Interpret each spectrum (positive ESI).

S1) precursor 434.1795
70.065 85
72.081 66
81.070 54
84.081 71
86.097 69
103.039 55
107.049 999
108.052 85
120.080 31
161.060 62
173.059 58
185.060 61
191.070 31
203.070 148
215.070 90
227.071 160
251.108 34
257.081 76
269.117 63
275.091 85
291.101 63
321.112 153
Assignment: C22H28NO8+; most likely C22H24O8 as [M+NH4]+. No structure assigned. tR 3.0 min.
Annotated peaks: 81.070: C6H9+; 103.039: C4H7O3+; 107.049: C7H7O+; 161.060: C10H9O2+; 173.059: C11H9O2+; 185.060: C12H9O2+; 203.070: C12H11O3+; 215.070: C13H11O3+; 227.071: C14H11O3+; 257.081: C15H13O4+; 269.117: C17H17O3+; 275.091: C15H15O5+; 291.101: C19H15O3+; 321.112: C20H17O4+

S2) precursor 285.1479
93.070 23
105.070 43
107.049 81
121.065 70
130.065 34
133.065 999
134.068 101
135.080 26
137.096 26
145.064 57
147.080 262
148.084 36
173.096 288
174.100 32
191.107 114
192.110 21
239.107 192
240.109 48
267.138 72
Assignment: Ion formula C18H21O3+; adduct and structure open. tR 2.7 min.
Annotated peaks: 105.070: C8H9+; 107.049: C7H7O+; 121.065: C8H9O+; 133.065: C9H9O+; 145.064: C10H9O+; 147.080: C10H11O+; 173.096: C12H13O+; 191.107: C12H15O2+ (C6H6O lost); 239.107: C16H15O2+ (C2H6O lost); 267.138: C18H19O2+ (H2O lost)

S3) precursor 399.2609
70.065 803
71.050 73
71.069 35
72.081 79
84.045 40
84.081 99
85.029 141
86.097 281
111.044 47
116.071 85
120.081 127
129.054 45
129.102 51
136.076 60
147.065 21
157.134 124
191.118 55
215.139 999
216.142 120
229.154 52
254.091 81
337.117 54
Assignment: C19H35N4O5+; most likely C19H34N4O5 as [M+H]+. No structure assigned. Likely class: Polypeptides. tR 2.1 min.
Ranked candidates for C19H34N4O5 [M+H]+: CCC(C)C(NC(=O)C(C)N)C(=O)N1CCCC1C(=O)NC(C(=O)O)C(C)C (in silico), p=0.13; something else, p=0.87
Annotated peaks: 70.065: C4H8N+; 71.050: C4H7O+; 72.081: C4H10N+; 84.045: C4H6NO+; 84.081: C5H10N+; 85.029: C4H5O2+; 86.097: C5H12N+; 111.044: C6H7O2+; 116.071: C5H10NO2+; 120.081: C8H10N+; 129.054: C6H9O3+; 129.102: C6H13N2O+; 136.076: C8H10NO+; 157.134: C8H17N2O+; 191.118: C11H15N2O+; 215.139: C10H19N2O3+; 229.154: C11H21N2O3+

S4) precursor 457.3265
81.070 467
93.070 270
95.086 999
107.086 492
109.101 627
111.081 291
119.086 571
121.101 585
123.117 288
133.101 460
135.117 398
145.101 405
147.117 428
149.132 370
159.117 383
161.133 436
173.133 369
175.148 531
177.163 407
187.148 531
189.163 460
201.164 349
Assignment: Formula C27H46O4 ([M+Na]+), rings plus double bonds: 5. No structure assigned. tR 4.9 min.
Annotated peaks: 81.070: C6H9+; 93.070: C7H9+; 95.086: C7H11+; 107.086: C8H11+; 109.101: C8H13+; 111.081: C7H11O+; 119.086: C9H11+; 121.101: C9H13+; 123.117: C9H15+; 133.101: C10H13+; 135.117: C10H15+; 145.101: C11H13+; 147.117: C11H15+; 149.132: C11H17+; 159.117: C12H15+; 161.133: C12H17+; 173.133: C13H17+; 175.148: C13H19+; 177.163: C13H21+; 187.148: C14H19+; 189.163: C14H21+; 201.164: C15H21+

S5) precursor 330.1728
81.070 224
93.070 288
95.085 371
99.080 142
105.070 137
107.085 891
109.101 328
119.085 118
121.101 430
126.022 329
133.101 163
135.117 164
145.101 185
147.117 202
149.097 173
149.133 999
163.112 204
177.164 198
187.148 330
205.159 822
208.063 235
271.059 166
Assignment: Ion formula probably C16H28NO4S+. tR 3.0 min.
Annotated peaks: 81.070: C6H9+; 93.070: C7H9+; 95.085: C7H11+; 99.080: C6H11O+; 105.070: C8H9+; 107.085: C8H11+; 109.101: C8H13+; 119.085: C9H11+; 121.101: C9H13+; 126.022: C2H8NO3S+; 133.101: C10H13+; 135.117: C10H15+; 145.101: C11H13+; 147.117: C11H15+; 149.097: C10H13O+; 149.133: C11H17+; 163.112: C11H15O+; 177.164: C13H21+; 187.148: C14H19+; 205.159: C14H21O+; 208.063: C7H14NO4S+

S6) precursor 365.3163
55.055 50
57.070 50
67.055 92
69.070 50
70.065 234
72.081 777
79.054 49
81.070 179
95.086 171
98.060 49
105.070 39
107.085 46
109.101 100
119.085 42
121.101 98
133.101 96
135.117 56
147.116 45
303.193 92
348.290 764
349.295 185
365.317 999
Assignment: Ion formula C22H41N2O2+; adduct and structure open. tR 4.0 min.
Annotated peaks: 55.055: C4H7+; 57.070: C4H9+; 67.055: C5H7+; 69.070: C5H9+; 70.065: C4H8N+; 72.081: C4H10N+; 79.054: C6H7+; 81.070: C6H9+; 95.086: C7H11+; 98.060: C5H8NO+; 105.070: C8H9+; 107.085: C8H11+; 109.101: C8H13+; 119.085: C9H11+; 121.101: C9H13+; 133.101: C10H13+; 135.117: C10H15+; 147.116: C11H15+; 348.290: C22H38NO2+ (NH3 lost); 365.317: precursor

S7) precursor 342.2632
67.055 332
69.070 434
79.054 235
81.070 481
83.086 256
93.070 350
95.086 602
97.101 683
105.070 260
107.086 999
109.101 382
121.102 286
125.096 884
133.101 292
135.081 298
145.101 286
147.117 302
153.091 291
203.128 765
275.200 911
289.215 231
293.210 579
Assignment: Ion formula C19H36NO4+; adduct and structure open. tR 5.1 min.
Annotated peaks: 67.055: C5H7+; 69.070: C5H9+; 79.054: C6H7+; 81.070: C6H9+; 83.086: C6H11+; 93.070: C7H9+; 95.086: C7H11+; 97.101: C7H13+; 105.070: C8H9+; 107.086: C8H11+; 109.101: C8H13+; 121.102: C9H13+; 125.096: C8H13O+; 133.101: C10H13+; 135.081: C9H11O+; 145.101: C11H13+; 147.117: C11H15+; 153.091: C9H13O2+; 203.128: C10H19O4+; 275.200: C18H27O2+ (CH9NO2 lost); 289.215: C19H29O2+ (2 H2O + NH3 lost); 293.210: C18H29O3+ (CH7NO lost)

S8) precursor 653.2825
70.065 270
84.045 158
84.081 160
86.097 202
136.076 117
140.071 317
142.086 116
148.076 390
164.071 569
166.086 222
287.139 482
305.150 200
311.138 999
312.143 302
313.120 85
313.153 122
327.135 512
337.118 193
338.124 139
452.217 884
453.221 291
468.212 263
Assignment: Formula C36H39F3N2O6 ([M+H]+), rings plus double bonds: 17. No structure assigned. tR 2.4 min.
Annotated peaks: 70.065: C4H8N+; 84.045: C4H6NO+; 84.081: C5H10N+; 86.097: C5H12N+; 140.071: C7H10NO2+; 142.086: C7H12NO2+; 164.071: C9H10NO2+

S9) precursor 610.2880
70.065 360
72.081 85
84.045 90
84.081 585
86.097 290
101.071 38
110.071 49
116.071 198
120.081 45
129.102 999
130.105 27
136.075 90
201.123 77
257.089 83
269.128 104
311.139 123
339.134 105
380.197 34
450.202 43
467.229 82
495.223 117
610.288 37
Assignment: C31H40N5O8+; most likely C31H39N5O8 as [M+H]+. No structure assigned. tR 2.4 min.
Annotated peaks: 70.065: C4H8N+; 72.081: C4H10N+; 84.045: C4H6NO+; 84.081: C5H10N+; 86.097: C5H12N+; 110.071: C5H8N3+; 116.071: C5H10NO2+; 120.081: C8H10N+; 129.102: C6H13N2O+; 136.075: C8H10NO+; 201.123: C9H17N2O3+; 269.128: C16H17N2O2+; 311.139: C18H19N2O3+; 339.134: C19H19N2O4+; 450.202: C25H28N3O5+; 467.229: C25H31N4O5+; 495.223: C26H31N4O6+; 610.288: precursor

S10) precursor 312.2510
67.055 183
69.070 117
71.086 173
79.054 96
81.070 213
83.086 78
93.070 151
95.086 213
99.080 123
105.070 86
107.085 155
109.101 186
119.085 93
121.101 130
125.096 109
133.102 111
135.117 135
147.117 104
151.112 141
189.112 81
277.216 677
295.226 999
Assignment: Ion formula C18H34NO3+; adduct and structure open. tR 4.8 min.
Annotated peaks: 67.055: C5H7+; 69.070: C5H9+; 71.086: C5H11+; 79.054: C6H7+; 81.070: C6H9+; 83.086: C6H11+; 93.070: C7H9+; 95.086: C7H11+; 99.080: C6H11O+; 105.070: C8H9+; 107.085: C8H11+; 109.101: C8H13+; 119.085: C9H11+; 121.101: C9H13+; 125.096: C8H13O+; 133.102: C10H13+; 135.117: C10H15+; 147.117: C11H15+; 151.112: C10H15O+; 277.216: C18H29O2+ (H2O + NH3 lost); 295.226: C18H31O3+ (NH3 lost)

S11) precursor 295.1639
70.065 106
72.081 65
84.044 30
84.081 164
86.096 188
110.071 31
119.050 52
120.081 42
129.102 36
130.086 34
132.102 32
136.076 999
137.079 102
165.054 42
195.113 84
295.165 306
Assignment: H-Tyr-Ile-OH, CCC(C)C(NC(=O)C(N)Cc1ccc(O)cc1)C(=O)O or a close isomer (C15H22N2O4, [M+H]+). Likely class: Carboxylic acids and derivatives. tR 1.6 min.
Ranked candidates for C15H22N2O4 [M+H]+: H-Tyr-Ile-OH, CCC(C)C(NC(=O)C(N)Cc1ccc(O)cc1)C(=O)O, p=0.12; H-Tyr-Leu-OH, CC(C)CC(NC(=O)C(N)Cc1ccc(O)cc1)C(=O)O, p=0.09; something else, p=0.79
Annotated peaks: 70.065: C4H8N+; 72.081: C4H10N+; 84.081: C5H10N+; 86.096: C5H12N+; 119.050: C8H7O+; 120.081: C8H10N+; 136.076: C8H10NO+; 165.054: C9H9O3+; 195.113: C10H15N2O2+; 295.165: precursor

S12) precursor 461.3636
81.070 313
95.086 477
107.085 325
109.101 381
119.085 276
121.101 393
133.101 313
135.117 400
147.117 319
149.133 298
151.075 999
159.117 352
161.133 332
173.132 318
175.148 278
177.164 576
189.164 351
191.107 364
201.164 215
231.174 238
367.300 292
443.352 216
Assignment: C29H49O4+; most likely C29H48O4 as [M+H]+. No structure assigned. tR 5.2 min.
Annotated peaks: 81.070: C6H9+; 95.086: C7H11+; 107.085: C8H11+; 109.101: C8H13+; 119.085: C9H11+; 121.101: C9H13+; 133.101: C10H13+; 135.117: C10H15+; 147.117: C11H15+; 149.133: C11H17+; 151.075: C9H11O2+; 159.117: C12H15+; 161.133: C12H17+; 173.132: C13H17+; 175.148: C13H19+; 177.164: C13H21+; 189.164: C14H21+; 191.107: C12H15O2+; 201.164: C15H21+; 231.174: C16H23O+; 367.300: C26H39O+ (C3H10O3 lost); 443.352: C29H47O3+ (H2O lost)

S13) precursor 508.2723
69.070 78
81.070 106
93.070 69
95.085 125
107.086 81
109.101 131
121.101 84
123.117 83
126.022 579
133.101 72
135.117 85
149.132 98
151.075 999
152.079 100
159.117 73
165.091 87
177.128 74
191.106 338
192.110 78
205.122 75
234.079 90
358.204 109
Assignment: C27H42NO6S+; most likely C27H41NO6S as [M+H]+. No structure assigned. tR 4.8 min.
Ranked candidates for C27H41NO6S [M+H]+: CC(=CCCC1(C)CCc2cc(O)c(C)c(C)c2O1)CCC=C(C)CCC(=O)NCCS(=O)(=O)O (in silico), p=0.21; something else, p=0.79
Annotated peaks: 69.070: C5H9+; 81.070: C6H9+; 93.070: C7H9+; 95.085: C7H11+; 107.086: C8H11+; 109.101: C8H13+; 121.101: C9H13+; 123.117: C9H15+; 126.022: C2H8NO3S+; 133.101: C10H13+; 135.117: C10H15+; 149.132: C11H17+; 151.075: C9H11O2+; 159.117: C12H15+; 165.091: C10H13O2+; 177.128: C12H17O+; 191.106: C12H15O2+; 205.122: C13H17O2+; 234.079: C9H16NO4S+; 358.204: C18H32NO4S+

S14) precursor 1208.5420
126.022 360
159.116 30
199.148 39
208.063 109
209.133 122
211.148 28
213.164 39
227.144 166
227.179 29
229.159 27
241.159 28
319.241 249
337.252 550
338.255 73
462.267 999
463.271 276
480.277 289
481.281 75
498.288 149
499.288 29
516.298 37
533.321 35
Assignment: Unknown. tR 3.1 min.

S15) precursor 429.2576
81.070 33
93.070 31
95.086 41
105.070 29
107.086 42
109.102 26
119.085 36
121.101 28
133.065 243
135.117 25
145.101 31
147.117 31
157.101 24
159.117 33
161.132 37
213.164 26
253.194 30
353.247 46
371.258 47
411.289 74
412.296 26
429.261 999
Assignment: C24H38NaO5+; most likely C24H38O5 as [M+Na]+. No structure assigned. tR 4.0 min.
Ranked candidates for C24H38O5 [M+Na]+: 3-Dehydrocholic acid, CC(CCC(=O)O)C1CCC2C3C(O)CC4CC(=O)CCC4(C)C3CC(O)C12C, p=0.26; 3alpha,6beta,7beta-Trihydroxy-5beta-chol-22-en-24-oic Acid, CC(C=CC(=O)O)C1CCC2C3C(O)C(O)C4CC(O)CCC4(C)C3CCC12C, p=0.06; CC1CCC(=O)OC2CC3C4C(O)CC5CC(O)CCC5(C)C4CC(O)C3(C)C12, p=0.03; something else, p=0.65
Annotated peaks: 81.070: C6H9+; 93.070: C7H9+; 95.086: C7H11+; 105.070: C8H9+; 107.086: C8H11+; 109.102: C8H13+; 119.085: C9H11+; 121.101: C9H13+; 133.065: C9H9O+; 135.117: C10H15+; 145.101: C11H13+; 147.117: C11H15+; 157.101: C12H13+; 159.117: C12H15+; 161.132: C12H17+; 213.164: C16H21+; 429.261: precursor

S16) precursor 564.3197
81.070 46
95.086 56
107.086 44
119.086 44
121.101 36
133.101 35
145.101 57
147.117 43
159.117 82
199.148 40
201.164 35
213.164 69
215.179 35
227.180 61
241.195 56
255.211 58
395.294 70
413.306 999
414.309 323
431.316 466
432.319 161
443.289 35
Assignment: C27H50NO9S+; most likely C27H46O9S as [M+NH4]+. No structure assigned. tR 3.8 min.
Annotated peaks: 81.070: C6H9+; 95.086: C7H11+; 107.086: C8H11+; 119.086: C9H11+; 145.101: C11H13+; 147.117: C11H15+; 159.117: C12H15+; 199.148: C15H19+; 213.164: C16H21+; 227.180: C17H23+; 241.195: C18H25+; 255.211: C19H27+; 413.306: C24H45O3S+

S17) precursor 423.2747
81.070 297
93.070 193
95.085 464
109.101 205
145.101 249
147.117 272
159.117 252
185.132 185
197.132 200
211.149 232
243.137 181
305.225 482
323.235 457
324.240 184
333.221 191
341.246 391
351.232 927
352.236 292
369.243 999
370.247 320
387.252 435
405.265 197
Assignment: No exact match. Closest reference: 3a-7,12-diketo-cholanic-acid, CC(CCC(=O)O)C1CCC2C3C(=O)CC4CC(O)CCC4(C)C3CC(=O)C12C ([M+H]+ 405.2636), shifted by +18.0106 (+H2O). That gives C24H39O6+. The scaffold is a hypothesis. tR 3.3 min.
Annotated peaks: 93.070: C7H9+; 95.085: C7H11+; 109.101: C8H13+; 145.101: C11H13+; 147.117: C11H15+; 159.117: C12H15+; 185.132: C14H17+; 197.132: C15H17+; 211.149: C16H19+; 305.225: C23H29+; 333.221: C24H29O+ (H10O5 lost); 351.232: C24H31O2+ (H8O4 lost); 369.243: C24H33O3+ (3 H2O lost); 387.252: C24H35O4+ (2 H2O lost); 405.265: C24H37O5+ (H2O lost)

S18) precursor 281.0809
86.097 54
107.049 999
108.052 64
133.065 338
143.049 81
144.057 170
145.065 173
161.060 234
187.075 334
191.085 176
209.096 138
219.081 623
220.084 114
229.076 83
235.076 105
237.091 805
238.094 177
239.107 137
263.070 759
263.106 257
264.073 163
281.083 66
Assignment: Ion formula C17H13O4+; adduct and structure open. tR 2.7 min.
Annotated peaks: 107.049: C7H7O+; 133.065: C9H9O+; 143.049: C10H7O+; 144.057: C10H8O+•; 145.065: C10H9O+; 161.060: C10H9O2+; 191.085: C15H11+ (C2H2O4 lost); 209.096: C15H13O+ (C2O3 lost); 219.081: C16H11O+ (CH2O3 lost); 235.076: C16H11O2+ (CH2O2 lost); 237.091: C16H13O2+ (CO2 lost); 263.070: C17H11O3+ (H2O lost); 281.083: precursor

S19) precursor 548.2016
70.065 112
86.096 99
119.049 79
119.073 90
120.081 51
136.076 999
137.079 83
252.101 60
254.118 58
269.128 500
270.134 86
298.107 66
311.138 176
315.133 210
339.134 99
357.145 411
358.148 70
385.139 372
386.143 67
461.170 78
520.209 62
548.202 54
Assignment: C29H30N3O8+; most likely C29H29N3O8 as [M+H]+. No structure assigned. tR 2.7 min.
Ranked candidates for C29H29N3O8 [M+H]+: CC(=O)NC1Cc2ccc(cc2)Oc2cc(ccc2O)CC(C(=O)O)N=C(O)C(Cc2ccc(O)cc2)N=C1O, p=0.18; CC(=O)NC1Cc2cccc(c2)Oc2cc(ccc2O)CC(C(=O)O)NC(=O)C(Cc2ccc(O)cc2)NC1=O, p=0.15; something else, p=0.67
Annotated peaks: 70.065: C4H8N+; 86.096: C5H12N+; 119.049: C8H7O+; 120.081: C8H10N+; 136.076: C8H10NO+; 252.101: C16H14NO2+; 254.118: C16H16NO2+; 269.128: C16H17N2O2+; 298.107: C17H16NO4+; 311.138: C18H19N2O3+; 315.133: C17H19N2O4+; 339.134: C19H19N2O4+; 357.145: C19H21N2O5+; 385.139: C20H21N2O6+; 461.170: C26H25N2O6+ (C3H5NO2 lost); 520.209: C28H30N3O7+ (CO lost); 548.202: precursor

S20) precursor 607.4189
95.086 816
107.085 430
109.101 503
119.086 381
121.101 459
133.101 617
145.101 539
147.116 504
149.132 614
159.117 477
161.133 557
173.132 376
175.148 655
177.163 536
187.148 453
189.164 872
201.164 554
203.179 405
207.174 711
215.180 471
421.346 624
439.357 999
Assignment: C35H59O8+; most likely C35H58O8 as [M+H]+. No structure assigned. tR 4.5 min.
Ranked candidates for C35H58O8 [M+H]+: CC1(C)CC2C3=CCC4C5(C)CCC(O)C(C)(CO)C5CCC4(C)C3(C)CCC2(C)C(OC2OCC(O)C(O)C2O)C1O, p=0.13; CC1(C)CC2C3=CCC4C5(C)CCC(O)C(C)(CO)C5CCC4(C)C3(C)CCC2(C)C(O)C1OC1OCC(O)C(O)C1O, p=0.05; something else, p=0.82
Annotated peaks: 95.086: C7H11+; 107.085: C8H11+; 109.101: C8H13+; 119.086: C9H11+; 121.101: C9H13+; 133.101: C10H13+; 145.101: C11H13+; 147.116: C11H15+; 149.132: C11H17+; 159.117: C12H15+; 161.133: C12H17+; 173.132: C13H17+; 175.148: C13H19+; 177.163: C13H21+; 187.148: C14H19+; 189.164: C14H21+; 201.164: C15H21+; 203.179: C15H23+; 207.174: C14H23O+; 215.180: C16H23+; 439.357: C30H47O2+

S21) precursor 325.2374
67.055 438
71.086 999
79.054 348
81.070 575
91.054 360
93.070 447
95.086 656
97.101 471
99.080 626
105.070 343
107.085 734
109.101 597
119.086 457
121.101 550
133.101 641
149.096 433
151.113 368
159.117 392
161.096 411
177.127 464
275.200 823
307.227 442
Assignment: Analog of FA 18:3;O; mass difference +30.0106, +CH2O. Ion C19H33O4+, neutral C19H32O4. Treat the relationship as a lead only. tR 4.9 min.
Annotated peaks: 67.055: C5H7+; 71.086: C5H11+; 79.054: C6H7+; 81.070: C6H9+; 91.054: C7H7+; 93.070: C7H9+; 95.086: C7H11+; 97.101: C7H13+; 99.080: C6H11O+; 105.070: C8H9+; 107.085: C8H11+; 109.101: C8H13+; 119.086: C9H11+; 121.101: C9H13+; 133.101: C10H13+; 149.096: C10H13O+; 151.113: C10H15O+; 159.117: C12H15+; 161.096: C11H13O+; 177.127: C12H17O+; 307.227: C19H31O3+ (H2O lost)

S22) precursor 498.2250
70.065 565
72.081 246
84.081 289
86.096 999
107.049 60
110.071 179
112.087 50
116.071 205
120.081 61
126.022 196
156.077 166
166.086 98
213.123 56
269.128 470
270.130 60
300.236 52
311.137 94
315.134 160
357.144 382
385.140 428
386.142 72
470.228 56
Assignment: C26H32N3O7+; most likely C26H31N3O7 as [M+H]+. No structure assigned. tR 2.8 min.
Ranked candidates for C26H31N3O7 [M+H]+: CC(=O)NC1Cc2ccc(O)c(c2)Oc2ccc(cc2)CC(C(=O)O)NC(=O)C(CC(C)C)NC1=O (in silico), p=0.07; CCC(C)C1NC(=O)C(NC(C)=O)Cc2ccc(O)c(c2)Oc2ccc(cc2)CC(C(=O)O)NC1=O (in silico), p=0.03; something else, p=0.90
Annotated peaks: 70.065: C4H8N+; 72.081: C4H10N+; 84.081: C5H10N+; 86.096: C5H12N+; 107.049: C7H7O+; 110.071: C5H8N3+; 112.087: C5H10N3+; 116.071: C5H10NO2+; 120.081: C8H10N+; 156.077: C6H10N3O2+; 166.086: C9H12NO2+; 213.123: C10H17N2O3+; 269.128: C16H17N2O2+; 311.137: C18H19N2O3+; 315.134: C17H19N2O4+; 357.144: C19H21N2O5+; 385.140: C20H21N2O6+; 470.228: C25H32N3O6+ (CO lost)

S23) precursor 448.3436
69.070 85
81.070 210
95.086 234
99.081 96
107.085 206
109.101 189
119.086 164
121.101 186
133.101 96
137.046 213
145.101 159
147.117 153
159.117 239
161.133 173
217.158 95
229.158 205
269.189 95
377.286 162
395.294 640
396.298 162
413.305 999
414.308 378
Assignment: Ion formula C27H46NO4+; adduct and structure open. Likely class: Steroids and steroid derivatives. tR 4.3 min.
Annotated peaks: 69.070: C5H9+; 81.070: C6H9+; 95.086: C7H11+; 99.081: C6H11O+; 107.085: C8H11+; 109.101: C8H13+; 119.086: C9H11+; 121.101: C9H13+; 133.101: C10H13+; 145.101: C11H13+; 147.117: C11H15+; 159.117: C12H15+; 161.133: C12H17+; 217.158: C15H21O+; 229.158: C16H21O+; 377.286: C27H37O+ (H9NO3 lost); 395.294: C27H39O2+ (2 H2O + NH3 lost); 413.305: C27H41O3+ (H2O + NH3 lost)

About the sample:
Organism or sample type: Mus musculus
Instrument: Q Exactive
Study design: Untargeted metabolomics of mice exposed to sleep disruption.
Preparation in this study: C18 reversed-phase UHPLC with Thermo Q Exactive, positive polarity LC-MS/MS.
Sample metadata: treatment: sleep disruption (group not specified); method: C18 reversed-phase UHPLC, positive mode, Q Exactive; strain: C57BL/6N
Title: ONR MouseStudy
